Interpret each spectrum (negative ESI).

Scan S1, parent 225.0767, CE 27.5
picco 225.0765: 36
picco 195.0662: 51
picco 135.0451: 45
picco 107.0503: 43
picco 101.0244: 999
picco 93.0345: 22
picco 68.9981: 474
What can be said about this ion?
C11H13O5-; most likely C11H14O5 as [M-H]-. No structure assigned. (p = 1.00).
Chance of each structure for C11H14O5 [M-H]-: Genipin, COC(=O)C1=COC(O)C2C(CO)=CCC12 (0.16); none of these (0.84)
Annotated peaks: 68.9981: C3HO2-; 101.0244: C4H5O3-; 107.0503: C7H7O-; 135.0451: C8H7O2- (loss of C3H6O3); 195.0662: C10H11O4- (loss of CH2O); 225.0765: C11H13O5- precursor

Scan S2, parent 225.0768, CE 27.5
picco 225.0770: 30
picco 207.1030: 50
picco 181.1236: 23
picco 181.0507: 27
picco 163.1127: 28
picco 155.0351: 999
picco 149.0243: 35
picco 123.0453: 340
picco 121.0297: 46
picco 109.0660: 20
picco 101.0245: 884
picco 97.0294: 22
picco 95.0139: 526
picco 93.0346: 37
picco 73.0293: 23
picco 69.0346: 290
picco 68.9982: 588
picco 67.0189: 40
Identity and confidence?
Ion formula probably C11H13O5-. (p = 0.79).
Annotated peaks: 67.0189: C4H3O-; 68.9982: C3HO2-; 69.0346: C4H5O-; 95.0139: C5H3O2-; 101.0245: C4H5O3-; 121.0297: C7H5O2-; 123.0453: C7H7O2-; 155.0351: C7H7O4- (loss of C4H6O); 225.0770: C11H13O5- precursor

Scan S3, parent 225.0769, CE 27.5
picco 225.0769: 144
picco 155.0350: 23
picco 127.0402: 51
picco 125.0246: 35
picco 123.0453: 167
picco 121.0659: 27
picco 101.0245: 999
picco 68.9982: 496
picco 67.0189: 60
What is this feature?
C11H13O5-; most likely C11H14O5 as [M-H]-. No structure assigned. Class: Prenol lipids. (p = 1.00).
Chance of each structure for C11H14O5 [M-H]-: Genipin, COC(=O)C1=COC(O)C2C(CO)=CCC12 (0.16); none of these (0.84)
Annotated peaks: 67.0189: C4H3O-; 68.9982: C3HO2-; 101.0245: C4H5O3-; 123.0453: C7H7O2-; 127.0402: C6H7O3- (loss of C5H6O2); 225.0769: C11H13O5- precursor

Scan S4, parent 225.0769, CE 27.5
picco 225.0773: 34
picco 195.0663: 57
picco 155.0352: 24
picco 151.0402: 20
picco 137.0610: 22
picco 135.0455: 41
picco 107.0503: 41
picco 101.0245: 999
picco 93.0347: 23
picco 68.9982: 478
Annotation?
C11H13O5-; most likely C11H14O5 as [M-H]-. No structure assigned. Class: Prenol lipids. (p = 1.00).
Chance of each structure for C11H14O5 [M-H]-: Genipin, COC(=O)C1=COC(O)C2C(CO)=CCC12 (0.16); none of these (0.84)
Annotated peaks: 68.9982: C3HO2-; 101.0245: C4H5O3-; 107.0503: C7H7O-; 135.0455: C8H7O2- (loss of C3H6O3); 195.0663: C10H11O4- (loss of CH2O); 225.0773: C11H13O5- precursor

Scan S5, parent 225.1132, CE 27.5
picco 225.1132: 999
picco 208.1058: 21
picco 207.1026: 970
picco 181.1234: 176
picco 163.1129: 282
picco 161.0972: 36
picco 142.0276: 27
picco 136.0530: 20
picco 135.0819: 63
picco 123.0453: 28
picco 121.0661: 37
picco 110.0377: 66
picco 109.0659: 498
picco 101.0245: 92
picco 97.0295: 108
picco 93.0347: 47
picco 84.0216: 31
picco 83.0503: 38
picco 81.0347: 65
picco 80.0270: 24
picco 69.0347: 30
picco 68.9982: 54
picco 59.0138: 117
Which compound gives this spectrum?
Composition C12H17O4-; not identified further. (p = 1.00).
Annotated peaks: 59.0138: C2H3O2-; 68.9982: C3HO2-; 81.0347: C5H5O-; 93.0347: C6H5O-; 97.0295: C5H5O2-; 101.0245: C4H5O3-; 109.0659: C7H9O-; 135.0819: C9H11O- (loss of C3H6O3); 163.1129: C11H15O- (loss of CH2O3); 181.1234: C11H17O2- (loss of CO2); 207.1026: C12H15O3- (loss of H2O); 225.1132: C12H17O4- precursor

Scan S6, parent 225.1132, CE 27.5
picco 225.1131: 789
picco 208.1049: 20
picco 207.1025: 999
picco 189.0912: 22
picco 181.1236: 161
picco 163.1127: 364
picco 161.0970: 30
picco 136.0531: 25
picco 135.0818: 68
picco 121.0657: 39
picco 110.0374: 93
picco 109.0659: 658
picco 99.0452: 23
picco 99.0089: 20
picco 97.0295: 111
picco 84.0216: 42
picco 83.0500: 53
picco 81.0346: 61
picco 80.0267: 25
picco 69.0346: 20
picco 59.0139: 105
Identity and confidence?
Composition C12H17O4-; not identified further. (p = 1.00).
Annotated peaks: 59.0139: C2H3O2-; 81.0346: C5H5O-; 83.0500: C5H7O-; 97.0295: C5H5O2-; 109.0659: C7H9O-; 135.0818: C9H11O- (loss of C3H6O3); 163.1127: C11H15O- (loss of CH2O3); 181.1236: C11H17O2- (loss of CO2); 207.1025: C12H15O3- (loss of H2O); 225.1131: C12H17O4- precursor

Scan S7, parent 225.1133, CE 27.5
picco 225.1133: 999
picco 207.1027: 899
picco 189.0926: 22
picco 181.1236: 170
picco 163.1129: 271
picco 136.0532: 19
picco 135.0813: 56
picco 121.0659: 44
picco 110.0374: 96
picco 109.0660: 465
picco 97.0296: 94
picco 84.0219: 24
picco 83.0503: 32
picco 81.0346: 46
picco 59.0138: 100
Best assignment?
Composition C12H17O4-; not identified further. (p = 1.00).
Annotated peaks: 59.0138: C2H3O2-; 81.0346: C5H5O-; 97.0296: C5H5O2-; 109.0660: C7H9O-; 110.0374: C6H6O2-•; 121.0659: C8H9O-; 135.0813: C9H11O- (loss of C3H6O3); 163.1129: C11H15O- (loss of CH2O3); 181.1236: C11H17O2- (loss of CO2); 207.1027: C12H15O3- (loss of H2O); 225.1133: C12H17O4- precursor

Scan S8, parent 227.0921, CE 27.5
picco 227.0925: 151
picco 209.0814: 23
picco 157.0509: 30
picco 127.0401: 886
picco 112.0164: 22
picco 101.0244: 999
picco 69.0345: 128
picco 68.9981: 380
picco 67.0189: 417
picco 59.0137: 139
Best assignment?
Formula C11H16O5 ([M-H]-), rings plus double bonds: 4. No structure assigned.
Annotated peaks: 59.0137: C2H3O2-; 67.0189: C4H3O-; 68.9981: C3HO2-; 69.0345: C4H5O-; 101.0244: C4H5O3-; 127.0401: C6H7O3-; 227.0925: C11H15O5- precursor

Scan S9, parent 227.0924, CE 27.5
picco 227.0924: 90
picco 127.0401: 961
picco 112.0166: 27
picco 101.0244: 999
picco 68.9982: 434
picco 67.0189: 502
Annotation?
Best formula C11H16O5 as [M-H]-; not identified further.
Annotated peaks: 67.0189: C4H3O-; 68.9982: C3HO2-; 101.0244: C4H5O3-; 127.0401: C6H7O3-; 227.0924: C11H15O5- precursor

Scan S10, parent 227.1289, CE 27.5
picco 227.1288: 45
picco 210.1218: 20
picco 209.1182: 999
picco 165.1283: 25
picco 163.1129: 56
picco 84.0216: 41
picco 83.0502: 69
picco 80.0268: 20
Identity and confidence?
Composition C12H19O4-; not identified further. (p = 1.00).
Annotated peaks: 83.0502: C5H7O-; 163.1129: C11H15O- (loss of CH2O2 + H2O); 209.1182: C12H17O3- (loss of H2O); 227.1288: C12H19O4- precursor

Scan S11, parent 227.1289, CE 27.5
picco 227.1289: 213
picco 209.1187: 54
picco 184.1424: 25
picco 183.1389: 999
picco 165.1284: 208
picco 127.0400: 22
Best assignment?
Composition C12H19O4-; not identified further. Class: Fatty Acyls. (p = 1.00).
Annotated peaks: 165.1284: C11H17O- (loss of CH2O3); 183.1389: C11H19O2- (loss of CO2); 209.1187: C12H17O3- (loss of H2O); 227.1289: C12H19O4- precursor

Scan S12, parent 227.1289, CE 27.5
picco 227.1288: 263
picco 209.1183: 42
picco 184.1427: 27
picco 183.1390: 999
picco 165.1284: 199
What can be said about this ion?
Composition C12H19O4-; not identified further. Class: Fatty Acyls. (p = 1.00).
Annotated peaks: 165.1284: C11H17O- (loss of CH2O3); 183.1390: C11H19O2- (loss of CO2); 209.1183: C12H17O3- (loss of H2O); 227.1288: C12H19O4- precursor

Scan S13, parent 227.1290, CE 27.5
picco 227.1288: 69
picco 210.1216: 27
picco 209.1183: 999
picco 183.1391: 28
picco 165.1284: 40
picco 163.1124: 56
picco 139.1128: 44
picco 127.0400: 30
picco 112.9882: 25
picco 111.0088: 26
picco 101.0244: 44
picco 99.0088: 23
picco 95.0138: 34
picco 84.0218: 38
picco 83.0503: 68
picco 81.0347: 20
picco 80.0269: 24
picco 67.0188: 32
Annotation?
Composition C12H19O4-; not identified further. (p = 1.00).
Annotated peaks: 83.0503: C5H7O-; 101.0244: C4H5O3-; 139.1128: C9H15O- (loss of C3H4O3); 163.1124: C11H15O- (loss of CH2O2 + H2O); 165.1284: C11H17O- (loss of CH2O3); 209.1183: C12H17O3- (loss of H2O); 227.1288: C12H19O4- precursor

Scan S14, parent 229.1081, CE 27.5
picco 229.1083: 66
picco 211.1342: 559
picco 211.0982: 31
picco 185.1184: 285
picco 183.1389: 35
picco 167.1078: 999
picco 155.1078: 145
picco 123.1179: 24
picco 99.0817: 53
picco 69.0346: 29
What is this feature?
C11H17O5-; most likely C11H18O5 as [M-H]-. No structure assigned. (p = 0.98).
Annotated peaks: 99.0817: C6H11O-; 155.1078: C9H15O2- (loss of C2H2O3); 167.1078: C10H15O2- (loss of CH2O3); 185.1184: C10H17O3- (loss of CO2); 229.1083: C11H17O5- precursor

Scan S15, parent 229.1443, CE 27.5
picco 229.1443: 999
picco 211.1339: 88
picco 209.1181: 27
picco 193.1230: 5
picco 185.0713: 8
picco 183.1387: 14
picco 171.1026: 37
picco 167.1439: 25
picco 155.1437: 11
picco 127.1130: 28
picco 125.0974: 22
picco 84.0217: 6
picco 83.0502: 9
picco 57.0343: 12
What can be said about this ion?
Composition C12H21O4-; not identified further. (p = 1.00).
Annotated peaks: 57.0343: C3H5O-; 83.0502: C5H7O-; 125.0974: C8H13O-; 127.1130: C8H15O-; 155.1437: C10H19O- (loss of C2H2O3); 167.1439: C11H19O- (loss of CH2O3); 171.1026: C9H15O3- (loss of C3H6O); 183.1387: C11H19O2- (loss of CH2O2); 193.1230: C12H17O2- (loss of 2 H2O); 211.1339: C12H19O3- (loss of H2O); 229.1443: C12H21O4- precursor

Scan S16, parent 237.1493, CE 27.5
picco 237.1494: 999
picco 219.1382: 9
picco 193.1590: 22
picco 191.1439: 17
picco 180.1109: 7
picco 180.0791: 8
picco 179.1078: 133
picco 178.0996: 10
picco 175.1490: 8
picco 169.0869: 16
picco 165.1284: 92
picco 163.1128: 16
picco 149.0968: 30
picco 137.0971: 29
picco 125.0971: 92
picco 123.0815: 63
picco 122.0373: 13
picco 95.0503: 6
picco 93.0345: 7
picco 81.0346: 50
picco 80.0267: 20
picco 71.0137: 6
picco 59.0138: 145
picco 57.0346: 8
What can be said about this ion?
Composition C14H21O3-; not identified further. (p = 1.00).
Annotated peaks: 57.0346: C3H5O-; 59.0138: C2H3O2-; 71.0137: C3H3O2-; 80.0267: C5H4O-•; 81.0346: C5H5O-; 93.0345: C6H5O-; 95.0503: C6H7O-; 123.0815: C8H11O-; 125.0971: C8H13O-; 137.0971: C9H13O-; 149.0968: C10H13O- (loss of C4H8O2); 163.1128: C11H15O- (loss of C3H6O2); 165.1284: C11H17O- (loss of C3H4O2); 169.0869: C9H13O3- (loss of C5H8); 175.1490: C13H19- (loss of CH2O3); 179.1078: C11H15O2- (loss of C3H6O); 191.1439: C13H19O- (loss of CH2O2); 237.1494: C14H21O3- precursor

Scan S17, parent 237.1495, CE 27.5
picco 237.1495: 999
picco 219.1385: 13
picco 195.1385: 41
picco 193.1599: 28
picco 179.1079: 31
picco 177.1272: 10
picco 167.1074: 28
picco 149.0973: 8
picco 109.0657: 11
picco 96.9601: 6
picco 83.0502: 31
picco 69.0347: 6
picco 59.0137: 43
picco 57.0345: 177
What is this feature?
Composition C14H21O3-; not identified further. (p = 1.00).
Annotated peaks: 57.0345: C3H5O-; 59.0137: C2H3O2-; 83.0502: C5H7O-; 109.0657: C7H9O-; 149.0973: C10H13O- (loss of C4H8O2); 167.1074: C10H15O2- (loss of C4H6O); 179.1079: C11H15O2- (loss of C3H6O); 193.1599: C13H21O- (loss of CO2); 195.1385: C12H19O2- (loss of C2H2O); 219.1385: C14H19O2- (loss of H2O); 237.1495: C14H21O3- precursor

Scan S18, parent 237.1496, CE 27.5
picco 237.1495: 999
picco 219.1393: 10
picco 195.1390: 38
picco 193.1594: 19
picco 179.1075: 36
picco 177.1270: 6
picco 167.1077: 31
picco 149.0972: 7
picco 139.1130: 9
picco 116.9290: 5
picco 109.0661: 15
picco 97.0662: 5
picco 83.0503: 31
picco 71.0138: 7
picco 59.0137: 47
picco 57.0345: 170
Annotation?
Composition C14H21O3-; not identified further. (p = 1.00).
Annotated peaks: 57.0345: C3H5O-; 59.0137: C2H3O2-; 71.0138: C3H3O2-; 83.0503: C5H7O-; 109.0661: C7H9O-; 139.1130: C9H15O- (loss of C5H6O2); 149.0972: C10H13O- (loss of C4H8O2); 167.1077: C10H15O2- (loss of C4H6O); 179.1075: C11H15O2- (loss of C3H6O); 193.1594: C13H21O- (loss of CO2); 195.1390: C12H19O2- (loss of C2H2O); 219.1393: C14H19O2- (loss of H2O); 237.1495: C14H21O3- precursor
